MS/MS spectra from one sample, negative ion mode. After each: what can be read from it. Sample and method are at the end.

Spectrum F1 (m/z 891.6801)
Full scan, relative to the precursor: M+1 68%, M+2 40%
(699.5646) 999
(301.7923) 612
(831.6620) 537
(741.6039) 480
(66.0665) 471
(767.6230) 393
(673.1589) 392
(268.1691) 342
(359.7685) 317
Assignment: No annotation. It comes off at 708 s. Energy setting: 40.

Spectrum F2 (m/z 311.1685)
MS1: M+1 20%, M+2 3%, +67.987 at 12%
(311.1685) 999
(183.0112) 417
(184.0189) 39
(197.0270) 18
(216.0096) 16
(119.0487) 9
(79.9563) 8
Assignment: Likely formula C17H28O3S ([M-H]-, ion C17H27O3S-). Likely class: Benzene and substituted derivatives. It comes off at 716 s. Energy setting: 40.
Peak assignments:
183.0112 C8H7O3S-
197.0270 C9H9O3S-
311.1685 C17H27O3S- precursor
Possible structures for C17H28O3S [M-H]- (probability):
0.13 4-undecan-3-ylbenzenesulfonic acid, CCCCCCCCC(CC)c1ccc(S(=O)(=O)O)cc1
0.11 4-undecan-6-ylbenzenesulfonic acid, CCCCCC(CCCCC)c1ccc(S(=O)(=O)O)cc1
0.07 C11-LAS, CCCCCCC(CCCC)c1ccc(S(=O)(=O)O)cc1
0.07 4-undecan-2-ylbenzenesulfonic acid, CCCCCCCCCC(C)c1ccc(S(=O)(=O)O)cc1
0.62 none of these

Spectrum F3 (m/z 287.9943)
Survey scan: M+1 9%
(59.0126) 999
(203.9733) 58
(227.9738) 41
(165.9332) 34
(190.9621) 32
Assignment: No confident match or formula. It comes off at 710 s. Energy setting: 40.

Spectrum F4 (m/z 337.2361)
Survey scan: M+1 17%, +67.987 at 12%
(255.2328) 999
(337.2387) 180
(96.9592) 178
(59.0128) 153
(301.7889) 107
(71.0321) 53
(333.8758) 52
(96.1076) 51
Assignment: Not annotated. It comes off at 710 s. Energy setting: 40.

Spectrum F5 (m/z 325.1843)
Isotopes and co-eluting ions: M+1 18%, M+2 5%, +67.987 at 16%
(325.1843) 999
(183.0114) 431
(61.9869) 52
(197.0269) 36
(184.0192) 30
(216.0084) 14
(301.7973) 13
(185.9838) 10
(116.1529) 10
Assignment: Ion formula C18H29O3S-; adduct and structure open. Likely class: Benzene and substituted derivatives. It comes off at 678 s. Energy setting: 40.
Peak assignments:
183.0114 C8H7O3S-
197.0269 C9H9O3S-
325.1843 C18H29O3S- precursor

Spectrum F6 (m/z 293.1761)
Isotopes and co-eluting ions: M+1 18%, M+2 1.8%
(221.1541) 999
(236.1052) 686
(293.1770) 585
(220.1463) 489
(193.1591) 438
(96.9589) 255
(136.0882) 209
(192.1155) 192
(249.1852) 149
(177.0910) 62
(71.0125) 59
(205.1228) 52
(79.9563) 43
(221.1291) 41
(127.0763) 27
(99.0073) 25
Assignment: Formula only (level 4): ion C17H25O4-; adduct uncertain. It comes off at 684 s. Energy setting: 40.
Peak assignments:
177.0910 C11H13O2-
192.1155 C12H16O2-•
193.1591 C13H21O-
205.1228 C13H17O2- (C4H8O2 lost)
220.1463 C14H20O2-•
221.1541 C14H21O2- (C3H4O2 lost)
236.1052 C13H16O4-•
249.1852 C16H25O2- (CO2 lost)
293.1770 C17H25O4- precursor

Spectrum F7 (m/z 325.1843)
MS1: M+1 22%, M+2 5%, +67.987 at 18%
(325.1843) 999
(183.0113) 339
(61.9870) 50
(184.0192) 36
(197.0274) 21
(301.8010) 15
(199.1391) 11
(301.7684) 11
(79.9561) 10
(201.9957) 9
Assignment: Ion formula C18H29O3S-; adduct and structure open. Likely class: Benzene and substituted derivatives. It comes off at 687 s. Energy setting: 40.
Peak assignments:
183.0113 C8H7O3S-
184.0192 C8H8O3S-•
197.0274 C9H9O3S-
325.1843 C18H29O3S- precursor

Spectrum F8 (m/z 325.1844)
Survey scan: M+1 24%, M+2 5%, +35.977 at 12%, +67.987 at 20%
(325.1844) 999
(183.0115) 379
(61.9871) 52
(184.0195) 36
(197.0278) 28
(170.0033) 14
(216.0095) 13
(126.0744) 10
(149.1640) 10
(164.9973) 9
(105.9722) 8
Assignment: Ion formula C18H29O3S-; adduct and structure open. Likely class: Benzene and substituted derivatives. It comes off at 683 s. Energy setting: 40.
Peak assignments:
183.0115 C8H7O3S-
197.0278 C9H9O3S-
325.1844 C18H29O3S- precursor

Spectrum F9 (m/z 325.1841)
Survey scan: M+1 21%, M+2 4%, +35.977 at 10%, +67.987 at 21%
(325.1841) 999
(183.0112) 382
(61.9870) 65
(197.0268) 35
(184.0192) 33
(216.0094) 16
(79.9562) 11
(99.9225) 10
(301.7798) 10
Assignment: Ion formula C18H29O3S-; adduct and structure open. Likely class: Benzene and substituted derivatives. It comes off at 696 s. Energy setting: 40.
Peak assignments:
183.0112 C8H7O3S-
197.0268 C9H9O3S-
325.1841 C18H29O3S- precursor

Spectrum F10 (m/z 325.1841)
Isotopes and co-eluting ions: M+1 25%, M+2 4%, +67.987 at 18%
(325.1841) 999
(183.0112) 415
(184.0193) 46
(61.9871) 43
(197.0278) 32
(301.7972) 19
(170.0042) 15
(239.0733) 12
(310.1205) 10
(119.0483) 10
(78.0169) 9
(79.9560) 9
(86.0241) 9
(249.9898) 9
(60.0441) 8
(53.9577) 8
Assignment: Ion formula C18H29O3S-; adduct and structure open. Likely class: Benzene and substituted derivatives. It comes off at 701 s. Energy setting: 40.
Peak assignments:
183.0112 C8H7O3S-
184.0193 C8H8O3S-•
197.0278 C9H9O3S-
325.1841 C18H29O3S- precursor

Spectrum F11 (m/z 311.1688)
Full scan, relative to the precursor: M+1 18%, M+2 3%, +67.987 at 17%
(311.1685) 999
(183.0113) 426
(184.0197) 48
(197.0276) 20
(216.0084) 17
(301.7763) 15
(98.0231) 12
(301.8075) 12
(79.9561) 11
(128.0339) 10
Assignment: Likely formula C17H28O3S ([M-H]-, ion C17H27O3S-). Likely class: Benzene and substituted derivatives. It comes off at 681 s. Energy setting: 40.
Peak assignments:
183.0113 C8H7O3S-
184.0197 C8H8O3S-•
197.0276 C9H9O3S-
311.1685 C17H27O3S- precursor
Possible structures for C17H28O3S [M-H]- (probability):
0.13 4-undecan-3-ylbenzenesulfonic acid, CCCCCCCCC(CC)c1ccc(S(=O)(=O)O)cc1
0.11 4-undecan-6-ylbenzenesulfonic acid, CCCCCC(CCCCC)c1ccc(S(=O)(=O)O)cc1
0.07 C11-LAS, CCCCCCC(CCCC)c1ccc(S(=O)(=O)O)cc1
0.07 4-undecan-2-ylbenzenesulfonic acid, CCCCCCCCCC(C)c1ccc(S(=O)(=O)O)cc1
0.62 none of these

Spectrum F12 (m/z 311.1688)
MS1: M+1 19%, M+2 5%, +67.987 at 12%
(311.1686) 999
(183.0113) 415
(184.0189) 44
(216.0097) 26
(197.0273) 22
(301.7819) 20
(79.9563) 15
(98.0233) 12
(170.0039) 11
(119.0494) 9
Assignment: Likely formula C17H28O3S ([M-H]-, ion C17H27O3S-). Likely class: Benzene and substituted derivatives. It comes off at 707 s. Energy setting: 40.
Peak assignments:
183.0113 C8H7O3S-
184.0189 C8H8O3S-•
197.0273 C9H9O3S-
311.1686 C17H27O3S- precursor
Possible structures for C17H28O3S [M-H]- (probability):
0.13 4-undecan-3-ylbenzenesulfonic acid, CCCCCCCCC(CC)c1ccc(S(=O)(=O)O)cc1
0.11 4-undecan-6-ylbenzenesulfonic acid, CCCCCC(CCCCC)c1ccc(S(=O)(=O)O)cc1
0.07 C11-LAS, CCCCCCC(CCCC)c1ccc(S(=O)(=O)O)cc1
0.07 4-undecan-2-ylbenzenesulfonic acid, CCCCCCCCCC(C)c1ccc(S(=O)(=O)O)cc1
0.62 none of these

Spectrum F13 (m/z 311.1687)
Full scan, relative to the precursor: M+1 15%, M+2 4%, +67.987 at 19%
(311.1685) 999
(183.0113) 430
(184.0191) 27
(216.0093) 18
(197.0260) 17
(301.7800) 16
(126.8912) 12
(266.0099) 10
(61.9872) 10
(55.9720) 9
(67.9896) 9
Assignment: Likely formula C17H28O3S ([M-H]-, ion C17H27O3S-). Likely class: Benzene and substituted derivatives. It comes off at 686 s. Energy setting: 40.
Peak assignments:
183.0113 C8H7O3S-
311.1685 C17H27O3S- precursor
Possible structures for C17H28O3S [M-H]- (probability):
0.13 4-undecan-3-ylbenzenesulfonic acid, CCCCCCCCC(CC)c1ccc(S(=O)(=O)O)cc1
0.11 4-undecan-6-ylbenzenesulfonic acid, CCCCCC(CCCCC)c1ccc(S(=O)(=O)O)cc1
0.07 C11-LAS, CCCCCCC(CCCC)c1ccc(S(=O)(=O)O)cc1
0.07 4-undecan-2-ylbenzenesulfonic acid, CCCCCCCCCC(C)c1ccc(S(=O)(=O)O)cc1
0.62 none of these

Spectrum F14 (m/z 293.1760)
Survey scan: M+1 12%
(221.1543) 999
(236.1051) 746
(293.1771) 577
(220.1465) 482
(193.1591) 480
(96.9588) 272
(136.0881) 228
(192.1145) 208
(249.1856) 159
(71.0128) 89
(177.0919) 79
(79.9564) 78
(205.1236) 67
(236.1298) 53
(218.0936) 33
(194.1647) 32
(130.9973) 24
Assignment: Formula only (level 4): ion C17H25O4-; adduct uncertain. It comes off at 705 s. Energy setting: 40.
Peak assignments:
71.0128 C3H3O2-
177.0919 C11H13O2-
192.1145 C12H16O2-•
193.1591 C13H21O-
205.1236 C13H17O2- (C4H8O2 lost)
220.1465 C14H20O2-•
221.1543 C14H21O2- (C3H4O2 lost)
236.1051 C13H16O4-•
249.1856 C16H25O2- (CO2 lost)
293.1771 C17H25O4- precursor

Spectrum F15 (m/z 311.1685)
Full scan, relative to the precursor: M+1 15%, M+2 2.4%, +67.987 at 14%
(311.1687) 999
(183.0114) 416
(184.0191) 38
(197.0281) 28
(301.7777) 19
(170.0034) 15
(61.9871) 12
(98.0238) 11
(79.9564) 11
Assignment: Likely formula C17H28O3S ([M-H]-, ion C17H27O3S-). Likely class: Benzene and substituted derivatives. It comes off at 703 s. Energy setting: 40.
Peak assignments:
183.0114 C8H7O3S-
197.0281 C9H9O3S-
311.1687 C17H27O3S- precursor
Possible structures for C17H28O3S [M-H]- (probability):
0.13 4-undecan-3-ylbenzenesulfonic acid, CCCCCCCCC(CC)c1ccc(S(=O)(=O)O)cc1
0.11 4-undecan-6-ylbenzenesulfonic acid, CCCCCC(CCCCC)c1ccc(S(=O)(=O)O)cc1
0.07 C11-LAS, CCCCCCC(CCCC)c1ccc(S(=O)(=O)O)cc1
0.07 4-undecan-2-ylbenzenesulfonic acid, CCCCCCCCCC(C)c1ccc(S(=O)(=O)O)cc1
0.62 none of these

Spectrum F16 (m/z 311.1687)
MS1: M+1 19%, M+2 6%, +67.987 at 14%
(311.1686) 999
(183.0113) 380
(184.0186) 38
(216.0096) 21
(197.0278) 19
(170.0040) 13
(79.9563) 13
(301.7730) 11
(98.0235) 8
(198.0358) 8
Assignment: Likely formula C17H28O3S ([M-H]-, ion C17H27O3S-). Likely class: Benzene and substituted derivatives. It comes off at 712 s. Energy setting: 40.
Peak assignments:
183.0113 C8H7O3S-
197.0278 C9H9O3S-
311.1686 C17H27O3S- precursor
Possible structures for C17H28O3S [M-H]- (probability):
0.13 4-undecan-3-ylbenzenesulfonic acid, CCCCCCCCC(CC)c1ccc(S(=O)(=O)O)cc1
0.11 4-undecan-6-ylbenzenesulfonic acid, CCCCCC(CCCCC)c1ccc(S(=O)(=O)O)cc1
0.07 C11-LAS, CCCCCCC(CCCC)c1ccc(S(=O)(=O)O)cc1
0.07 4-undecan-2-ylbenzenesulfonic acid, CCCCCCCCCC(C)c1ccc(S(=O)(=O)O)cc1
0.62 none of these

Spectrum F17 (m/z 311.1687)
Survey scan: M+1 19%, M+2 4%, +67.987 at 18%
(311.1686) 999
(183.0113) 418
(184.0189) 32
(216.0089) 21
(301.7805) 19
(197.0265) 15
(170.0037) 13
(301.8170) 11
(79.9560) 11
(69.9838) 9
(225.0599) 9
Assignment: Likely formula C17H28O3S ([M-H]-, ion C17H27O3S-). Likely class: Benzene and substituted derivatives. It comes off at 690 s. Energy setting: 40.
Peak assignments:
183.0113 C8H7O3S-
311.1686 C17H27O3S- precursor
Possible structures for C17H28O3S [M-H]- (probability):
0.13 4-undecan-3-ylbenzenesulfonic acid, CCCCCCCCC(CC)c1ccc(S(=O)(=O)O)cc1
0.11 4-undecan-6-ylbenzenesulfonic acid, CCCCCC(CCCCC)c1ccc(S(=O)(=O)O)cc1
0.07 C11-LAS, CCCCCCC(CCCC)c1ccc(S(=O)(=O)O)cc1
0.07 4-undecan-2-ylbenzenesulfonic acid, CCCCCCCCCC(C)c1ccc(S(=O)(=O)O)cc1
0.62 none of these

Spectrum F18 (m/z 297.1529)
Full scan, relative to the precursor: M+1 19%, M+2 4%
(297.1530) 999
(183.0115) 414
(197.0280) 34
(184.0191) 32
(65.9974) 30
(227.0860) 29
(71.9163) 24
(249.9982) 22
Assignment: Likely formula C16H26O3S ([M-H]-, ion C16H25O3S-). Likely class: Benzene and substituted derivatives. It comes off at 705 s. Energy setting: 40.
Peak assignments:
183.0115 C8H7O3S-
197.0280 C9H9O3S-
297.1530 C16H25O3S- precursor
Possible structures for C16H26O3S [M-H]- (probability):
0.18 4-decan-3-ylbenzenesulfonic acid, CCCCCCCC(CC)c1ccc(S(=O)(=O)O)cc1
0.07 4-decan-2-ylbenzenesulfonic acid, CCCCCCCCC(C)c1ccc(S(=O)(=O)O)cc1
0.05 4-decylbenzenesulfonic acid, CCCCCCCCCCc1ccc(S(=O)(=O)O)cc1
0.04 4-decan-5-ylbenzenesulfonic acid, CCCCCC(CCCC)c1ccc(S(=O)(=O)O)cc1
0.04 C10-LAS, CCCCCCC(CCC)c1ccc(S(=O)(=O)O)cc1
0.62 none of these

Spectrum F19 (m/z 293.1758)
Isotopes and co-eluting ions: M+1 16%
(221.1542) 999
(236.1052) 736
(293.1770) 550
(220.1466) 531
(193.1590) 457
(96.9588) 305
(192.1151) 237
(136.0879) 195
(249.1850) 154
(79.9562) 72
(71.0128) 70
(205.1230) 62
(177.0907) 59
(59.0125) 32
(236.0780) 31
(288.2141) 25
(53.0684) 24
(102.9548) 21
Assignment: Precursor ion composition C17H25O4-; no structure assigned. It comes off at 701 s. Energy setting: 40.
Peak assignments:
71.0128 C3H3O2-
192.1151 C12H16O2-•
193.1590 C13H21O-
205.1230 C13H17O2- (C4H8O2 lost)
220.1466 C14H20O2-•
221.1542 C14H21O2- (C3H4O2 lost)
236.1052 C13H16O4-•
249.1850 C16H25O2- (CO2 lost)
293.1770 C17H25O4- precursor

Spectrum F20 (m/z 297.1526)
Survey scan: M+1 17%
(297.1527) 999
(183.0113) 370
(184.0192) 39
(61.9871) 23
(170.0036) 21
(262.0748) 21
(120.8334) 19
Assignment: Likely formula C16H26O3S ([M-H]-, ion C16H25O3S-). Likely class: Benzene and substituted derivatives. It comes off at 700 s. Energy setting: 40.
Peak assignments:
183.0113 C8H7O3S-
184.0192 C8H8O3S-•
297.1527 C16H25O3S- precursor
Possible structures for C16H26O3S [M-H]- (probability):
0.19 4-decan-3-ylbenzenesulfonic acid, CCCCCCCC(CC)c1ccc(S(=O)(=O)O)cc1
0.07 4-decan-2-ylbenzenesulfonic acid, CCCCCCCCC(C)c1ccc(S(=O)(=O)O)cc1
0.05 4-decylbenzenesulfonic acid, CCCCCCCCCCc1ccc(S(=O)(=O)O)cc1
0.04 4-decan-5-ylbenzenesulfonic acid, CCCCCC(CCCC)c1ccc(S(=O)(=O)O)cc1
0.04 C10-LAS, CCCCCCC(CCC)c1ccc(S(=O)(=O)O)cc1
0.61 none of these

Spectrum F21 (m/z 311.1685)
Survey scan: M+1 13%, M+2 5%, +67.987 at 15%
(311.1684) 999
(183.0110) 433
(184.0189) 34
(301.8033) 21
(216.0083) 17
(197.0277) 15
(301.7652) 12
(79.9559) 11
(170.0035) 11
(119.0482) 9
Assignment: No annotation. It comes off at 699 s. Energy setting: 40.

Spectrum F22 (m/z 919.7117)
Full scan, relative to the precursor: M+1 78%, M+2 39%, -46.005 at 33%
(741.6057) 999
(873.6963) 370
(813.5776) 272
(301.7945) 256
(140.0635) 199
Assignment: Unassigned. It comes off at 701 s. Energy setting: 40.

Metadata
Species: Homo sapiens; Rickettsia parkeri
Mass spectrometer: Thermo Q Exactive HF hybrid Orbitrap
Sample metadata: strain: A549; treatment: Rickettsia parkeri infection; time: 4 days; material: A549 cells
Dataset: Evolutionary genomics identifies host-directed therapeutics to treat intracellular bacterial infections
